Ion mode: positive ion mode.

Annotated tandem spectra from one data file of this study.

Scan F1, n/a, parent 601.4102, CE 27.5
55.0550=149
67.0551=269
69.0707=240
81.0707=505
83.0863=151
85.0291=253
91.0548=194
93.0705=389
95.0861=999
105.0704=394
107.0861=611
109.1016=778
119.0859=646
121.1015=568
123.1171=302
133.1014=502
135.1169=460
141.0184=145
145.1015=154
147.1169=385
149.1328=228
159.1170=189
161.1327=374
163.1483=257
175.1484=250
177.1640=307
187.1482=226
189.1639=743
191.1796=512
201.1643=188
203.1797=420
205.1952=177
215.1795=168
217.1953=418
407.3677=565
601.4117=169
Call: Composition C36H57O7+; not identified further. (p = 0.99).
Peak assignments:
  55.0550 C4H7+
  67.0551 C5H7+
  69.0707 C5H9+
  81.0707 C6H9+
  83.0863 C6H11+
  85.0291 C4H5O2+
  91.0548 C7H7+
  93.0705 C7H9+
  95.0861 C7H11+
  105.0704 C8H9+
  107.0861 C8H11+
  109.1016 C8H13+
  119.0859 C9H11+
  121.1015 C9H13+
  123.1171 C9H15+
  133.1014 C10H13+
  135.1169 C10H15+
  141.0184 C6H5O4+
  145.1015 C11H13+
  147.1169 C11H15+
  149.1328 C11H17+
  159.1170 C12H15+
  161.1327 C12H17+
  163.1483 C12H19+
  175.1484 C13H19+
  177.1640 C13H21+
  187.1482 C14H19+
  189.1639 C14H21+
  191.1796 C14H23+
  201.1643 C15H21+
  203.1797 C15H23+
  205.1952 C15H25+
  215.1795 C16H23+
  217.1953 C16H25+
  407.3677 C30H47+ (loss of C6H10O7)
  601.4117 precursor

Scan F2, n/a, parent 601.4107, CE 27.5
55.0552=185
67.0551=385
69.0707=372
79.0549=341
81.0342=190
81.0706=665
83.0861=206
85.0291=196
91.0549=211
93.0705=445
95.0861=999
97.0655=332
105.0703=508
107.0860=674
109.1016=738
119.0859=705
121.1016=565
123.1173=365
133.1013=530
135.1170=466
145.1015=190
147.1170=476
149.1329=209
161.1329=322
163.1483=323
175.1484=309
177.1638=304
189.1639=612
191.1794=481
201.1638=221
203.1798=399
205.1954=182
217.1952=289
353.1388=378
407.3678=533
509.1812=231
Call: Composition C36H57O7+; not identified further. (p = 0.99).
Peak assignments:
  55.0552 C4H7+
  67.0551 C5H7+
  69.0707 C5H9+
  79.0549 C6H7+
  81.0342 C5H5O+
  81.0706 C6H9+
  83.0861 C6H11+
  85.0291 C4H5O2+
  91.0549 C7H7+
  93.0705 C7H9+
  95.0861 C7H11+
  97.0655 C6H9O+
  105.0703 C8H9+
  107.0860 C8H11+
  109.1016 C8H13+
  119.0859 C9H11+
  121.1016 C9H13+
  123.1173 C9H15+
  133.1013 C10H13+
  135.1170 C10H15+
  145.1015 C11H13+
  147.1170 C11H15+
  149.1329 C11H17+
  161.1329 C12H17+
  163.1483 C12H19+
  175.1484 C13H19+
  177.1638 C13H21+
  189.1639 C14H21+
  191.1794 C14H23+
  201.1638 C15H21+
  203.1798 C15H23+
  205.1954 C15H25+
  217.1952 C16H25+
  407.3678 C30H47+ (loss of C6H10O7)

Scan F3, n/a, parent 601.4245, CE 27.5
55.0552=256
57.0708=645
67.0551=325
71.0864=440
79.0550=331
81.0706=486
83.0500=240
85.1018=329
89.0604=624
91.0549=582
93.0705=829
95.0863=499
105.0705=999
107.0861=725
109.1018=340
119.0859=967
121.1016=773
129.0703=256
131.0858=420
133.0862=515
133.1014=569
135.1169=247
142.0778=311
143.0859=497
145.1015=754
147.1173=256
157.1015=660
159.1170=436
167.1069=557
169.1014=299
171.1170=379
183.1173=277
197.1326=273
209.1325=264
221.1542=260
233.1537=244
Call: Composition C40H57O4+; not identified further. (p = 0.99).
Peak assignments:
  55.0552 C4H7+
  57.0708 C4H9+
  67.0551 C5H7+
  71.0864 C5H11+
  79.0550 C6H7+
  81.0706 C6H9+
  83.0500 C5H7O+
  85.1018 C6H13+
  91.0549 C7H7+
  93.0705 C7H9+
  95.0863 C7H11+
  105.0705 C8H9+
  107.0861 C8H11+
  109.1018 C8H13+
  119.0859 C9H11+
  121.1016 C9H13+
  129.0703 C10H9+
  131.0858 C10H11+
  133.1014 C10H13+
  135.1169 C10H15+
  142.0778 C11H10+•
  143.0859 C11H11+
  145.1015 C11H13+
  147.1173 C11H15+
  157.1015 C12H13+
  159.1170 C12H15+
  167.1069 C10H15O2+
  169.1014 C13H13+
  171.1170 C13H15+
  183.1173 C14H15+
  197.1326 C15H17+
  209.1325 C16H17+
  221.1542 C14H21O2+
  233.1537 C15H21O2+

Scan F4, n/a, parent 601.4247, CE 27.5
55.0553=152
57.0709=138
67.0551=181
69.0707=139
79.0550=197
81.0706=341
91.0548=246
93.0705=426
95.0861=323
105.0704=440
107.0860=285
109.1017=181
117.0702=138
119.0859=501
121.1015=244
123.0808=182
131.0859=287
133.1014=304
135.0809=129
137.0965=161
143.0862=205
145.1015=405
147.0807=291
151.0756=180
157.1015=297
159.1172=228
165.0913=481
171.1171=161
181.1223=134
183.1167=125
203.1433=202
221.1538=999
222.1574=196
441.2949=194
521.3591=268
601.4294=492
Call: Composition C40H57O4+; not identified further. (p = 0.98).
Peak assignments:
  55.0553 C4H7+
  57.0709 C4H9+
  67.0551 C5H7+
  69.0707 C5H9+
  79.0550 C6H7+
  81.0706 C6H9+
  91.0548 C7H7+
  93.0705 C7H9+
  95.0861 C7H11+
  105.0704 C8H9+
  107.0860 C8H11+
  109.1017 C8H13+
  117.0702 C9H9+
  119.0859 C9H11+
  121.1015 C9H13+
  123.0808 C8H11O+
  131.0859 C10H11+
  133.1014 C10H13+
  135.0809 C9H11O+
  137.0965 C9H13O+
  143.0862 C11H11+
  145.1015 C11H13+
  147.0807 C10H11O+
  151.0756 C9H11O2+
  157.1015 C12H13+
  159.1172 C12H15+
  165.0913 C10H13O2+
  171.1171 C13H15+
  181.1223 C11H17O2+
  183.1167 C14H15+
  203.1433 C14H19O+
  221.1538 C14H21O2+
  601.4294 precursor

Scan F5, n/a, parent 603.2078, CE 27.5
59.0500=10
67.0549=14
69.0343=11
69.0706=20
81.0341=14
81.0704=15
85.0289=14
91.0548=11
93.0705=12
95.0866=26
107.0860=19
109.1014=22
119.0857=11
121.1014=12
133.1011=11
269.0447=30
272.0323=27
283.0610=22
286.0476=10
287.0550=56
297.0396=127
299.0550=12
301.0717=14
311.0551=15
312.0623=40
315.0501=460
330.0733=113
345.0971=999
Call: Ion formula probably C30H35O13+. (p = 0.78).
Peak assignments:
  287.0550 C15H11O6+
  297.0396 C16H9O6+
  315.0501 C16H11O7+
  330.0733 C17H14O7+•
  345.0971 C18H17O7+
